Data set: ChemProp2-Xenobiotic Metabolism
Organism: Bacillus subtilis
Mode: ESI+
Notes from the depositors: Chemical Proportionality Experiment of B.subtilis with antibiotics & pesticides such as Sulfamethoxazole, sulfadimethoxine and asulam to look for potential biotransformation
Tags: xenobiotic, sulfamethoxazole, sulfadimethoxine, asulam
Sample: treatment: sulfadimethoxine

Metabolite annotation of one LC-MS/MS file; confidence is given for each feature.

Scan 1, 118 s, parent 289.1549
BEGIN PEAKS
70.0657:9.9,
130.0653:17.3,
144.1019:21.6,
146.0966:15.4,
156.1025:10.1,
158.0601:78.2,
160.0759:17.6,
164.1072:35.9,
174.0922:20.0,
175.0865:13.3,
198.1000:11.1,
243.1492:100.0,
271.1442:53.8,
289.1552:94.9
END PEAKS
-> C16H21N2O3+; most likely C16H20N2O3 as [M+H]+. No structure assigned.
Assigned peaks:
70.0657: C4H8N+
130.0653: C9H8N+
144.1019: C7H14NO2+
146.0966: C10H12N+
156.1025: C8H14NO2+
158.0601: C10H8NO+
160.0759: C10H10NO+
164.1072: C10H14NO+
174.0922: C11H12NO+
175.0865: C10H11N2O+
198.1000: C9H14N2O3+•
243.1492: C15H19N2O+ loss of CH2O2
271.1442: C16H19N2O2+ loss of H2O
289.1552: C16H21N2O3+ (precursor)

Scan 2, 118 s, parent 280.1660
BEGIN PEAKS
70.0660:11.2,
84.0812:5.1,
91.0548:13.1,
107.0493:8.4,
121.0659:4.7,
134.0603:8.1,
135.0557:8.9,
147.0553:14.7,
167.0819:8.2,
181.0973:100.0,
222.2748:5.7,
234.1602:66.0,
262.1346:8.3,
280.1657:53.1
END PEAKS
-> C14H22N3O3+; most likely C14H21N3O3 as [M+H]+. No structure assigned.
Assigned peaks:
70.0660: C4H8N+
84.0812: C5H10N+
91.0548: C7H7+
107.0493: C7H7O+
121.0659: C8H9O+
134.0603: C8H8NO+
135.0557: C7H7N2O+
147.0553: C8H7N2O+
167.0819: C8H11N2O2+
181.0973: C9H13N2O2+ loss of C5H9NO
234.1602: C13H20N3O+ loss of CH2O2
280.1657: C14H22N3O3+ (precursor)

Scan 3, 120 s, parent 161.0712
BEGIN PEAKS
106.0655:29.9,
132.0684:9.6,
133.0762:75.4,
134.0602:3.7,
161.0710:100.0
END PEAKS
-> C9H9N2O+; most likely C9H8N2O as [M+H]+. No structure assigned.
Assigned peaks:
106.0655: C7H8N+ loss of C2HNO
132.0684: C8H8N2+•
133.0762: C8H9N2+ loss of CO
134.0602: C8H8NO+ loss of HCN
161.0710: C9H9N2O+ (precursor)
Structure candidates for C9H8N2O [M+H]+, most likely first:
N-(1H-indol-3-yl)formamide, O=CNc1c[nH]c2ccccc12, p=0.20
4-(1,3-oxazol-5-yl)aniline, Nc1ccc(-c2cnco2)cc1, p=0.04
none of these, p=0.76

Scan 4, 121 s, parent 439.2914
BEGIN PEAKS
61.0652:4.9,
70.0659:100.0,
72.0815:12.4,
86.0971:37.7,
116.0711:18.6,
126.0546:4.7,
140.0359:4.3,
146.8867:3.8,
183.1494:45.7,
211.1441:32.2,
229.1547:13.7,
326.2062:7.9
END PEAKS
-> C22H39N4O5+; most likely C22H38N4O5 as [M+H]+. No structure assigned. Class: Polypeptides.
Assigned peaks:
61.0652: C3H9O+
70.0659: C4H8N+
72.0815: C4H10N+
86.0971: C5H12N+
116.0711: C5H10NO2+
126.0546: C6H8NO2+
183.1494: C10H19N2O+
211.1441: C11H19N2O2+
229.1547: C11H21N2O3+
Structure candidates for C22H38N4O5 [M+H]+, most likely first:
CC(C)CC(N)C(=O)N1CCCC1C(=O)N1CCCC1C(=O)NC(CC(C)C)C(=O)O, p=0.04
CCC(C)C(NC(=O)C1CCCN1C(=O)C1CCCN1C(=O)C(N)CC(C)C)C(=O)O (in silico), p=0.04
CCC(C)C(N)C(=O)N1CCCC1C(=O)N1CCCC1C(=O)NC(C(=O)O)C(C)CC (in silico), p=0.03
CCC(C)C(N)C(=O)N1CCCC1C(=O)N1CCCC1C(=O)NC(CC(C)C)C(=O)O (in silico), p=0.03
none of these, p=0.86

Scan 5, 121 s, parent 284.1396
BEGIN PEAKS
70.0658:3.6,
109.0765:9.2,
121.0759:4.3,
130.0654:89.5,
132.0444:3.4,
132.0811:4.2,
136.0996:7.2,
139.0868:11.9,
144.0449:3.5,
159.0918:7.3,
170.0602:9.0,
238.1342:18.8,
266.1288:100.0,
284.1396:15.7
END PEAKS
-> The ion is C16H18N3O2+.
Assigned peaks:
109.0765: C6H9N2+
121.0759: C7H9N2+
130.0654: C9H8N+
132.0811: C9H10N+
139.0868: C7H11N2O+
159.0918: C10H11N2+
170.0602: C11H8NO+
238.1342: C15H16N3+ loss of CH2O2
266.1288: C16H16N3O+ loss of H2O
284.1396: C16H18N3O2+ (precursor)
